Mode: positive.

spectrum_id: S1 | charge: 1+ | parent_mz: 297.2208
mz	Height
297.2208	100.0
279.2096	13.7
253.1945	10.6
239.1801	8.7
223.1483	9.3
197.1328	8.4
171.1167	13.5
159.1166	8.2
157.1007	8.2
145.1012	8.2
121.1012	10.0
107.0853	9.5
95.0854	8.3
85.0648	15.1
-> Composition C21H29O+; not identified further. Likely class: Steroids and steroid derivatives. Elutes at 4.8 min.
Peak formulas, by exact mass: 85.0648 C5H9O+ | 95.0854 C7H11+ | 107.0853 C8H11+ | 121.1012 C9H13+ | 145.1012 C11H13+ | 157.1007 C12H13+ | 159.1166 C12H15+ | 171.1167 C13H15+ | 197.1328 C15H17+ | 223.1483 C17H19+ | 239.1801 C18H23+ | 253.1945 C19H25+ | 279.2096 C21H27+ | 297.2208 precursor

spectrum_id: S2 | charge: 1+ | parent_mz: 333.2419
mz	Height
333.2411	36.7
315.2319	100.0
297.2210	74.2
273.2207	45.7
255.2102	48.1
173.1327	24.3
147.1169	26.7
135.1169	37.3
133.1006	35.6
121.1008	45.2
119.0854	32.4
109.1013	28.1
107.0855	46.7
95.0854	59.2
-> Ion C21H33O3+, likely [M+H]+ of C21H32O3; structure open. Elutes at 4.8 min.
Peak formulas, by exact mass: 95.0854 C7H11+ | 107.0855 C8H11+ | 109.1013 C8H13+ | 119.0854 C9H11+ | 121.1008 C9H13+ | 133.1006 C10H13+ | 135.1169 C10H15+ | 147.1169 C11H15+ | 173.1327 C13H17+ | 255.2102 C19H27+ | 273.2207 C19H29O+ | 297.2210 C21H29O+ | 315.2319 C21H31O2+ | 333.2411 precursor
Candidates for C21H32O3 [M+H]+, with the chance of each: Alfaxalone, CC(=O)C1CCC2C3CCC4CC(O)CCC4(C)C3C(=O)CC12C: 0.24 | CC(=O)C1CCC2C3CCC4CCC(O)CC4(C)C3C(=O)CC12C: 0.06 | CC(=O)C1CCC2C3CCC4CCCC(O)C4(C)C3C(=O)CC12C: 0.05 | CC(=O)C1CCC2C3CCC4CC(O)C(=O)CC4(C)C3CCC12C: 0.05 | CC(=O)C1CCC2(C)C(CCC3C4CCC(=O)OC4(C)CCC32)C1 (in silico): 0.03 | not listed: 0.57

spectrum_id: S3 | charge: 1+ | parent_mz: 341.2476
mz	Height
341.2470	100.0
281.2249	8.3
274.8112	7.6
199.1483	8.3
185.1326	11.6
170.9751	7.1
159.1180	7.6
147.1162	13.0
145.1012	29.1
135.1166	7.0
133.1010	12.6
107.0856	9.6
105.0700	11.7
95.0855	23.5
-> Composition C23H33O2+; not identified further. Likely class: Steroids and steroid derivatives. Elutes at 4.8 min.
Peak formulas, by exact mass: 95.0855 C7H11+ | 105.0700 C8H9+ | 107.0856 C8H11+ | 133.1010 C10H13+ | 135.1166 C10H15+ | 145.1012 C11H13+ | 147.1162 C11H15+ | 185.1326 C14H17+ | 199.1483 C15H19+ | 341.2470 precursor
Candidates, with the chance of each: CC(=O)OC1CCC2(C)C(CCC3C2CCC24COC(C)(O)C2CCC34)C1 as [M+H-2H2O]+: 0.22 | Pregnenolone acetate, CC(=O)OC1CCC2(C)C(=CCC3C2CCC2(C)C(C(C)=O)CCC32)C1 as [M+H-H2O]+: 0.18 | C=CC1=CCC2C3CC=C4CC(OC(C)=O)CCC4(C)C3CCC12C as [M+H]+: 0.14 | CC(=O)OC1CCC2(C)C(CCC3C2CCC2(C)C(OC(C)=O)CCC32)C1 as [M+H-2H2O]+: 0.06 | not listed: 0.40

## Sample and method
Species: Rattus norvegicus
Mass spectrometer: Q Exactive
Preparation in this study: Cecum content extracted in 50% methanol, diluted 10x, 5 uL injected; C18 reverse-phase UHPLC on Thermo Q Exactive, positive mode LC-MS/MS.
This injection: extract: 50% MeOH; method: C18 reverse phase, positive mode, Q Exactive; material: cecum; setting: site MI
Study: CMI - SEED - Cecum Metabolomics
Keywords: rat, cecum, SEED, CMI
